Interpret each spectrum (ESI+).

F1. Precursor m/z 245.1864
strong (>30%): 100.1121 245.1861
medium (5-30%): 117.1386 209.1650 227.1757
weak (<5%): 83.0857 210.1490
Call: Ion C12H25N2O3+, likely [M+H]+ of C12H24N2O3; structure open. RT 41 s.
Possible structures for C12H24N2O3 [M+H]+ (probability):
- 6-(6-aminohexylamino)-6-oxohexanoic acid, NCCCCCCNC(=O)CCCCC(=O)O (in silico), p=0.22
- none of these, p=0.78
Peak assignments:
- m/z 83.0857 C6H11+
- m/z 100.1121 C6H14N+
- m/z 117.1386 C6H17N2+
- m/z 209.1650 C12H21N2O+ (2 H2O lost)
- m/z 210.1490 C12H20NO2+ (H2O + NH3 lost)
- m/z 227.1757 C12H23N2O2+ (H2O lost)
- m/z 245.1861 precursor

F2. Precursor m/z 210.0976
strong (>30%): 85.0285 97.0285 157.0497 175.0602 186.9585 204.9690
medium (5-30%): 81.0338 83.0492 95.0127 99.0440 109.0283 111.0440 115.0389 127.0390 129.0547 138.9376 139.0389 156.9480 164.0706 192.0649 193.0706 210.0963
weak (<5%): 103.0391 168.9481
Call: Ion C7H16NO6+, likely [M+NH4]+ of C7H12O6; structure open. RT 45 s.
Peak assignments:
- m/z 81.0338 C5H5O+
- m/z 83.0492 C5H7O+
- m/z 85.0285 C4H5O2+
- m/z 95.0127 C5H3O2+
- m/z 97.0285 C5H5O2+
- m/z 99.0440 C5H7O2+
- m/z 109.0283 C6H5O2+
- m/z 111.0440 C6H7O2+ (CH9NO4 lost)
- m/z 115.0389 C5H7O3+ (C2H9NO3 lost)
- m/z 127.0390 C6H7O3+ (CH9NO3 lost)
- m/z 129.0547 C6H9O3+ (CH7NO3 lost)
- m/z 139.0389 C7H7O3+ (H9NO3 lost)
- m/z 157.0497 C7H9O4+ (2 H2O + NH3 lost)
- m/z 175.0602 C7H11O5+ (H2O + NH3 lost)
- m/z 193.0706 C7H13O6+ (NH3 lost)
- m/z 210.0963 precursor

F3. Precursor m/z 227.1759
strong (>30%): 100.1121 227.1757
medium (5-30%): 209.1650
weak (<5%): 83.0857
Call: Composition C12H23N2O2+; not identified further. RT 47 s.
Peak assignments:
- m/z 100.1121 C6H14N+
- m/z 209.1650 C12H21N2O+ (H2O lost)
- m/z 227.1757 precursor

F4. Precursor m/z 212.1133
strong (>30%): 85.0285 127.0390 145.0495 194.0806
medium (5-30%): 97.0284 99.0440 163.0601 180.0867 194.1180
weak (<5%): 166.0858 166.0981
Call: Ion C7H18NO6+, likely [M+NH4]+ of C7H14O6; structure open. Likely class: Organooxygen compounds. RT 51 s.
Possible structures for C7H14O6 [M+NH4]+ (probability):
- Methyl beta-galactoside, COC1OC(CO)C(O)C(O)C1O, p=0.42
- none of these, p=0.58
Peak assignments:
- m/z 85.0285 C4H5O2+
- m/z 97.0284 C5H5O2+
- m/z 99.0440 C5H7O2+
- m/z 127.0390 C6H7O3+ (CH11NO3 lost)
- m/z 145.0495 C6H9O4+ (CH9NO2 lost)
- m/z 163.0601 C6H11O5+ (CH7NO lost)
- m/z 180.0867 C6H14NO5+ (CH4O lost)

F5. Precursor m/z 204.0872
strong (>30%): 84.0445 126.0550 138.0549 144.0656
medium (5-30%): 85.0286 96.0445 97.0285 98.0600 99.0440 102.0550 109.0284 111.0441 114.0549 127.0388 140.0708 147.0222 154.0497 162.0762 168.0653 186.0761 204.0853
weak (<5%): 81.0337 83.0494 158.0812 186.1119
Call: Composition C8H14NO5+; not identified further. RT 52 s.
Peak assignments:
- m/z 81.0337 C5H5O+
- m/z 83.0494 C5H7O+
- m/z 84.0445 C4H6NO+
- m/z 85.0286 C4H5O2+
- m/z 96.0445 C5H6NO+
- m/z 97.0285 C5H5O2+
- m/z 98.0600 C5H8NO+
- m/z 99.0440 C5H7O2+
- m/z 102.0550 C4H8NO2+
- m/z 109.0284 C6H5O2+ (C2H9NO3 lost)
- m/z 111.0441 C6H7O2+ (C2H7NO3 lost)
- m/z 114.0549 C5H8NO2+ (C3H6O3 lost)
- m/z 126.0550 C6H8NO2+ (C2H6O3 lost)
- m/z 127.0388 C6H7O3+ (C2H7NO2 lost)
- m/z 138.0549 C7H8NO2+ (CH6O3 lost)
- m/z 140.0708 C7H10NO2+ (CH2O2 + H2O lost)
- m/z 144.0656 C6H10NO3+ (C2H4O2 lost)
- m/z 154.0497 C7H8NO3+ (CH6O2 lost)
- m/z 158.0812 C7H12NO3+ (CH2O2 lost)
- m/z 162.0762 C6H12NO4+ (C2H2O lost)
- m/z 168.0653 C8H10NO3+ (2 H2O lost)
- m/z 186.0761 C8H12NO4+ (H2O lost)
- m/z 204.0853 precursor

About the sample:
Source given for the study: environmental samples
Instrument: Q Exactive
Preparation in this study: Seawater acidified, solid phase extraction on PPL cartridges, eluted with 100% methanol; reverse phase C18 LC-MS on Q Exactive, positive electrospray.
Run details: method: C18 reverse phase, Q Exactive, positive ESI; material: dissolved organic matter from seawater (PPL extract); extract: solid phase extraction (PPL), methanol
Data set: Lab ETNP 2017 and 2018
Tags: DOM, marine metabolomes
